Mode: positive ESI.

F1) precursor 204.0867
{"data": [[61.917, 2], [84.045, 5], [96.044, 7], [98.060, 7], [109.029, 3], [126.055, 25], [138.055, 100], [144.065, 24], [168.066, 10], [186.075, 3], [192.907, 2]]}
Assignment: N-acetylglucosamine, C8H15NO6, [M+H-H2O]+, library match (level 2). SMILES CC(O)=NC1C(O)OC(CO)C(O)C1O The isomer N-Acetyl-D-Mannosamine (CC(O)=NC(C=O)C(O)C(O)C(O)CO) fits about as well. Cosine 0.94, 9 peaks. Retention time: 8.4 min.
Annotated peaks: 84.045 C4H6NO+; 96.044 C5H6NO+; 98.060 C5H8NO+; 109.029 C6H5O2+; 126.055 C6H8NO2+; 138.055 C7H8NO2+; 144.065 C6H10NO3+; 168.066 C8H10NO3+; 186.075 C8H12NO4+

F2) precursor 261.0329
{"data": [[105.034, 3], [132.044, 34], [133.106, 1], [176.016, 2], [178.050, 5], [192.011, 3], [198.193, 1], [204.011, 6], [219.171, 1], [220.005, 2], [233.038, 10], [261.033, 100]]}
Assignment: Composition C12H9N2O3S+; not identified further. Retention time: 8.2 min.
Annotated peaks: 105.034 C7H5O+; 132.044 C8H6NO+; 176.016 C9H6NOS+; 192.011 C9H6NO2S+; 204.011 C10H6NO2S+; 233.038 C11H9N2O2S+; 261.033 C12H9N2O3S+ (precursor)

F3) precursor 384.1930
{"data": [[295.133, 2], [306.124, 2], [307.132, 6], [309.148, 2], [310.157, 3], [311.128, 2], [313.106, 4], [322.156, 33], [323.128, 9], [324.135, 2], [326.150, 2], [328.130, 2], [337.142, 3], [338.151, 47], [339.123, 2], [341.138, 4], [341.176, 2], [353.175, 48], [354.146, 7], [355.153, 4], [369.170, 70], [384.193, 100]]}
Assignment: Unassigned. Retention time: 7.8 min.

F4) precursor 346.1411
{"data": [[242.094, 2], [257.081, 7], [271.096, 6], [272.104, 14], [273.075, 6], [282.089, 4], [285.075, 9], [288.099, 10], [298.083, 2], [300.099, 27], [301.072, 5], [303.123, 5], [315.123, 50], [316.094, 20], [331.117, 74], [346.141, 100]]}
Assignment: No confident match or formula. Retention time: 7.8 min.

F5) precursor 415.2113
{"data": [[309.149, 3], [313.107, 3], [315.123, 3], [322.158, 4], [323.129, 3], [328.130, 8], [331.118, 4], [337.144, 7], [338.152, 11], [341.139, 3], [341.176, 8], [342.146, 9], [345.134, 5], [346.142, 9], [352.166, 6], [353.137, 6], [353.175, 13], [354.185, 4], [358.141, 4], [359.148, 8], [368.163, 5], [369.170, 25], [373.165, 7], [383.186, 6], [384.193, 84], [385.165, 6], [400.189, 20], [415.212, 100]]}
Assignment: [M+H-H2O]+ of Schizandrin (C24H32O7); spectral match. COc1cc2c(c(OC)c1OC)-c1c(cc(OC)c(OC)c1OC)CC(C)(O)C(C)C2. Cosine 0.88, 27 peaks. Retention time: 7.8 min.
Annotated peaks: 313.107 C18H17O5+; 315.123 C18H19O5+; 328.130 C19H20O5+•; 331.118 C18H19O6+; 337.144 C21H21O4+; 338.152 C21H22O4+•; 341.139 C20H21O5+; 342.146 C20H22O5+•; 345.134 C19H21O6+; 346.142 C19H22O6+•; 353.175 C22H25O4+; 359.148 C20H23O6+; 369.170 C22H25O5+; 373.165 C21H25O6+; 383.186 C23H27O5+; 384.193 C23H28O5+•; 385.165 C22H25O6+; 400.189 C23H28O6+•; 415.212 C24H31O6+ (precursor)

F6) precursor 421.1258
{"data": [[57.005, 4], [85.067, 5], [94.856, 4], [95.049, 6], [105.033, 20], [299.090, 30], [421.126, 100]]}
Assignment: C22H22NaO7+; most likely C22H22O7 as [M+Na]+. No structure assigned. Retention time: 8.5 min.
Ranked candidates for C22H22O7 [M+Na]+: COC1C=C(COC(=O)c2ccccc2)C(O)C(OC(=O)c2ccccc2)C1O: 0.20; COC1C=CC(OC(=O)c2ccccc2)C(O)C1(O)COC(=O)c1ccccc1: 0.05; COC1C(OC(=O)c2ccccc2)C=CC(O)C1(O)COC(=O)c1ccccc1: 0.04; not listed: 0.71
Annotated peaks: 95.049 C6H7O+; 105.033 C7H5O+; 299.090 C15H16NaO5+; 421.126 C22H22NaO7+ (precursor)

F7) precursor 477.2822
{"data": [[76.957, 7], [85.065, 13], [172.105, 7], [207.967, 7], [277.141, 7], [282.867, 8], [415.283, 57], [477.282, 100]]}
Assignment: C25H42NaO7+; most likely C25H42O7 as [M+Na]+. No structure assigned. Retention time: 8.5 min.
Ranked candidates for C25H42O7 [M+Na]+: CC=C(C)C(O)C(C)C=C(C)C(O)C(C)C=C(C)C(O)C(C)C=C(C)C(O)C(O)C(=O)O: 0.31; GEX1Q4, COC(C(C)O)C(C)C1OC1(C)CC(C)C=CC=C(CO)C1OC(CC(=O)O)CCC1C: 0.05; GEX1Q1, COC(C(C)O)C(C)C1OC1(C)CC(C)C=CC=C(C)C1OC(CC(=O)O)CC(O)C1C: 0.04; not listed: 0.60
Annotated peaks: 85.065 C5H9O+; 277.141 C14H22NaO4+; 415.283 C24H40NaO4+; 477.282 C25H42NaO7+ (precursor)

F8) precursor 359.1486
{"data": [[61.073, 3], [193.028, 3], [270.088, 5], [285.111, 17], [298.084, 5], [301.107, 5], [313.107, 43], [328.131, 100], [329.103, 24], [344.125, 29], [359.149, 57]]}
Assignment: Composition C20H23O6+; not identified further. Retention time: 7.7 min.
Ranked candidates for C20H22O6 [M+H]+: 1,2,3,6,7,8-hexamethoxyanthracene, COc1cc2cc3cc(OC)c(OC)c(OC)c3cc2c(OC)c1OC: 0.09; COc1cc2c(ccc3cc(OC)c(OC)c(OC)c32)c(OC)c1OC (in silico): 0.07; 1,2,3,6,7,8-hexamethoxyphenanthrene, COc1cc2c(ccc3c(OC)c(OC)c(OC)cc32)c(OC)c1OC: 0.07; 2,3,4,5,6,7-hexamethoxyphenanthrene, COc1cc2ccc3cc(OC)c(OC)c(OC)c3c2c(OC)c1OC: 0.04; not listed: 0.73
Annotated peaks: 285.111 C17H17O4+; 301.107 C17H17O5+; 313.107 C18H17O5+; 328.131 C19H20O5+•; 344.125 C19H20O6+•; 359.149 C20H23O6+ (precursor)

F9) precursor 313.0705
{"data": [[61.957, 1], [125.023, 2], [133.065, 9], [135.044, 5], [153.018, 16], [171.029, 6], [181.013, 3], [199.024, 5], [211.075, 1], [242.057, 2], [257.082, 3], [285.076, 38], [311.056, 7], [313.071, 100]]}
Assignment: Composition C17H13O6+; not identified further. Retention time: 7.6 min.
Annotated peaks: 125.023 C6H5O3+; 133.065 C9H9O+; 135.044 C8H7O2+; 153.018 C7H5O4+; 171.029 C7H7O5+; 181.013 C8H5O5+; 199.024 C8H7O6+; 257.082 C15H13O4+; 285.076 C16H13O5+; 313.071 C17H13O6+ (precursor)

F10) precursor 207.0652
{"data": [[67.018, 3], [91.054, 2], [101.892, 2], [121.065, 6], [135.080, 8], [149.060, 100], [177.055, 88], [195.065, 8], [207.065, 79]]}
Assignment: Composition C11H11O4+; not identified further. Retention time: 8.2 min.
Annotated peaks: 121.065 C8H9O+; 135.080 C9H11O+; 149.060 C9H9O2+; 177.055 C10H9O3+; 207.065 C11H11O4+ (precursor)

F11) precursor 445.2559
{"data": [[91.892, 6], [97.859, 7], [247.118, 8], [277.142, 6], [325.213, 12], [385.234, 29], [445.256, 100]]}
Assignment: Composition C24H38NaO6+; not identified further. Retention time: 8.6 min.
Ranked candidates for C24H38O6 [M+Na]+: hirsutalin O, C=C1CC2OC(C3C(C(C)C)CCC(C)(OC(C)=O)C23)C(C)(O)CCC1OC(C)=O: 0.05; C=C1CCCC(C)(OC(C)=O)C2OC(C1)C1C2C(C(C)C)C(O)CC1(C)OC(C)=O (in silico): 0.04; CC(=O)OC1(C)CCCC(C)C2OC(C1=O)C1C2C(C(C)C)CCC1(C)OC(C)=O (in silico): 0.03; not listed: 0.88
Annotated peaks: 247.118 C11H19O6+; 325.213 C20H30NaO2+; 385.234 C22H34NaO4+; 445.256 C24H38NaO6+ (precursor)

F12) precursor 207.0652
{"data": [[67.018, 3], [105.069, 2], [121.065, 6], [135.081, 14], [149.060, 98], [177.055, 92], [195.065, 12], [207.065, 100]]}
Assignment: Composition C11H11O4+; not identified further. Retention time: 7.8 min.
Annotated peaks: 121.065 C8H9O+; 135.081 C9H11O+; 149.060 C9H9O2+; 177.055 C10H9O3+; 207.065 C11H11O4+ (precursor)

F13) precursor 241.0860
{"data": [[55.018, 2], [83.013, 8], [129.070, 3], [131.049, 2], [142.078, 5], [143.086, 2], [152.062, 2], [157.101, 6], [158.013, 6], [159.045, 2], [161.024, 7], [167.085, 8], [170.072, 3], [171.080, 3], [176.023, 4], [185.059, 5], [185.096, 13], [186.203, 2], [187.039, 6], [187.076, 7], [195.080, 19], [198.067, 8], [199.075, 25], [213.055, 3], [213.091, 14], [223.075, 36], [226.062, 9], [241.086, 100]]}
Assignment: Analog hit: 8-hydroxy-3-(4-oxopentyl)-3,4-dihydroisochromen-1-one | CC(=O)CCCC1Cc2cccc(O)c2C(=O)O1 | [M+H-2H2O]+ | delta +27.9949 | +CO. Ion formula C15H13O3+. The formula is firmer than the structure. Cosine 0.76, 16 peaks. Retention time: 8.4 min.
Annotated peaks: 55.018 C3H3O+; 83.013 C4H3O2+; 129.070 C10H9+; 131.049 C9H7O+; 142.078 C11H10+•; 143.086 C11H11+; 157.101 C12H13+; 159.045 C10H7O2+; 167.085 C13H11+; 171.080 C12H11O+; 185.059 C12H9O2+; 185.096 C13H13O+; 195.080 C14H11O+; 198.067 C13H10O2+•; 199.075 C13H11O2+; 213.091 C14H13O2+; 223.075 C15H11O2+; 226.062 C14H10O3+•; 241.086 C15H13O3+ (precursor)

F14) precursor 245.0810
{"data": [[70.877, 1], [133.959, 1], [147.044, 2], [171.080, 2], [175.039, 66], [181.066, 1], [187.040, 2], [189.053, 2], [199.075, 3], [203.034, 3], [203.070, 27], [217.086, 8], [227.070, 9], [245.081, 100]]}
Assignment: C14H13O4+; most likely C14H12O4 as [M+H]+. No structure assigned. Retention time: 8.1 min.
Annotated peaks: 175.039 C10H7O3+; 199.075 C13H11O2+; 203.034 C11H7O4+; 203.070 C12H11O3+; 217.086 C13H13O3+; 227.070 C14H11O3+; 245.081 C14H13O4+ (precursor)

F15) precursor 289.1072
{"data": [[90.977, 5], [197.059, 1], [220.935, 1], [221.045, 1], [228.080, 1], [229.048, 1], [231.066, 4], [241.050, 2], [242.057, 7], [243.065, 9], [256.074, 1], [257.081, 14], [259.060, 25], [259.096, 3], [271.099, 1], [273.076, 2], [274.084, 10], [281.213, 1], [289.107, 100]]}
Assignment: Putatively 5,10-dimethoxy-2,2-dimethylpyrano[3,2-g]chromen-8-one (C16H16O5, [M+H]+): COc1c2c(c(OC)c3oc(=O)ccc13)OC(C)(C)C=C2. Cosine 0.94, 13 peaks. Retention time: 7.9 min.
Annotated peaks: 197.059 C13H9O2+; 231.066 C13H11O4+; 241.050 C14H9O4+; 242.057 C14H10O4+•; 243.065 C14H11O4+; 257.081 C15H13O4+; 259.060 C14H11O5+; 259.096 C15H15O4+; 273.076 C15H13O5+; 274.084 C15H14O5+•; 289.107 C16H17O5+ (precursor)

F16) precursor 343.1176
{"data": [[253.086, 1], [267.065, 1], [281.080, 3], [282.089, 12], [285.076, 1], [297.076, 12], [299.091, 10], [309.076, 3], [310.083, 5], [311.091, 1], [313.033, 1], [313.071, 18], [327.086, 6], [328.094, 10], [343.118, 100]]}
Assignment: [M+H]+ of C19H18O6: Scutellarein tetramethyl ether, COc1ccc(-c2cc(=O)c3c(OC)c(OC)c(OC)cc3o2)cc1, or an isomer much like it. Retention time: 7.6 min.
Ranked candidates for C19H18O6 [M+H]+: Scutellarein tetramethyl ether, COc1ccc(-c2cc(=O)c3c(OC)c(OC)c(OC)cc3o2)cc1: 0.40; 2-(4-hydroxy-3-methylphenyl)-5,6,7-trimethoxychromen-4-one, COc1cc2oc(-c3ccc(O)c(C)c3)cc(=O)c2c(OC)c1OC: 0.03; not listed: 0.57
Annotated peaks: 253.086 C16H13O3+; 281.080 C17H13O4+; 282.089 C17H14O4+•; 285.076 C16H13O5+; 297.076 C17H13O5+; 299.091 C17H15O5+; 309.076 C18H13O5+; 310.083 C18H14O5+•; 311.091 C18H15O5+; 313.071 C17H13O6+; 327.086 C18H15O6+; 328.094 C18H16O6+•; 343.118 C19H19O6+ (precursor)

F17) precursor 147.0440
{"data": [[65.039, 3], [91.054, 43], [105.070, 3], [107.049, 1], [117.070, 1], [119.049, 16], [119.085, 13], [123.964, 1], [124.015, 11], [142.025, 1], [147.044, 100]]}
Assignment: Composition C9H7O2+; not identified further. Retention time: 8.1 min.
Annotated peaks: 65.039 C5H5+; 91.054 C7H7+; 119.049 C8H7O+; 147.044 C9H7O2+ (precursor)

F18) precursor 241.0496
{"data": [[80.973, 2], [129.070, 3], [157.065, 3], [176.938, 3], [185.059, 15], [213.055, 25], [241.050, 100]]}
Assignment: Composition C14H9O4+; not identified further. Retention time: 8.0 min.
Annotated peaks: 157.065 C11H9O+; 185.059 C12H9O2+; 213.055 C13H9O3+; 241.050 C14H9O4+ (precursor)

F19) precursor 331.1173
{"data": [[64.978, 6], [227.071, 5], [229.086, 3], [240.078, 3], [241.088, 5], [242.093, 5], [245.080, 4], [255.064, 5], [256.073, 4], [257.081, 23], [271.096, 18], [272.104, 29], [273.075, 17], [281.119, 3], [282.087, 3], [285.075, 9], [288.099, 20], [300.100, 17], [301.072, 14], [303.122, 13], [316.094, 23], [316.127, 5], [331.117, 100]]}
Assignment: Composition C18H19O6+; not identified further. Retention time: 7.7 min.
Annotated peaks: 227.071 C14H11O3+; 229.086 C14H13O3+; 242.093 C15H14O3+•; 245.080 C14H13O4+; 255.064 C15H11O4+; 256.073 C15H12O4+•; 257.081 C15H13O4+; 271.096 C16H15O4+; 272.104 C16H16O4+•; 273.075 C15H13O5+; 285.075 C16H13O5+; 288.099 C16H16O5+•; 300.100 C17H16O5+•; 303.122 C17H19O5+; 316.094 C17H16O6+•; 331.117 C18H19O6+ (precursor)

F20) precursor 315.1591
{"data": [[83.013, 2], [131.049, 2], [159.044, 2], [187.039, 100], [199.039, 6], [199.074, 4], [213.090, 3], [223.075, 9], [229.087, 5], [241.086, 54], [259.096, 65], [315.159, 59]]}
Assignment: [M+H]+ of 2-(2-hydroxypropan-2-yl)-9-(3-methylbut-2-enyl)-2,3-dihydrofuro[3,2-g]chromen-7-one (C19H22O4); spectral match. C(Cc1c2c(cc3ccc(=O)oc13)CC(C(C)(C)O)O2)=C(C)C Regioisomers cannot be ruled out by MS2. Retention time: 8.4 min.
Annotated peaks: 83.013 C4H3O2+; 187.039 C11H7O3+; 199.039 C12H7O3+; 213.090 C14H13O2+; 229.087 C14H13O3+; 241.086 C15H13O3+; 259.096 C15H15O4+; 315.159 C19H23O4+ (precursor)

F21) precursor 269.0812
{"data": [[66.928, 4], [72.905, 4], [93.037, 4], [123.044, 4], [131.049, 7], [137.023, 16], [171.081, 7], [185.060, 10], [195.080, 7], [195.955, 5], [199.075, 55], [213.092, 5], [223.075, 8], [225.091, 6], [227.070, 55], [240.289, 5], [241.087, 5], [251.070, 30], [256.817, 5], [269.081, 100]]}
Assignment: Composition C16H13O4+; not identified further. Retention time: 8.3 min.
Annotated peaks: 123.044 C7H7O2+; 131.049 C9H7O+; 137.023 C7H5O3+; 171.081 C12H11O+; 185.060 C12H9O2+; 195.080 C14H11O+; 199.075 C13H11O2+; 213.092 C14H13O2+; 223.075 C15H11O2+; 225.091 C15H13O2+; 227.070 C14H11O3+; 241.087 C15H13O3+; 251.070 C16H11O3+; 269.081 C16H13O4+ (precursor)

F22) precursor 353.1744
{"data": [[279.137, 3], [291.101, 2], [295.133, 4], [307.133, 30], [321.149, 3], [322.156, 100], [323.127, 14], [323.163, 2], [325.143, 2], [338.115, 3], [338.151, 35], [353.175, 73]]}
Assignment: Best ion formula, uncertain: C22H25O4+. Retention time: 7.7 min.
Annotated peaks: 307.133 C20H19O3+; 322.156 C21H22O3+•; 323.127 C20H19O4+; 338.151 C21H22O4+•; 353.175 C22H25O4+ (precursor)

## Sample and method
Acquired on: Q Exactive
Material: NIH natural products library pooled plates 8, 10, 18, 20, 28
Method: ddMS2 collision energy 30 eV with in-source fragmentation
Run type: standard
Title: IIN - Benchmarking dataset - NIH Natural Products - Dilutions and in-source fragmentation experiments
Keywords: Benchmarking
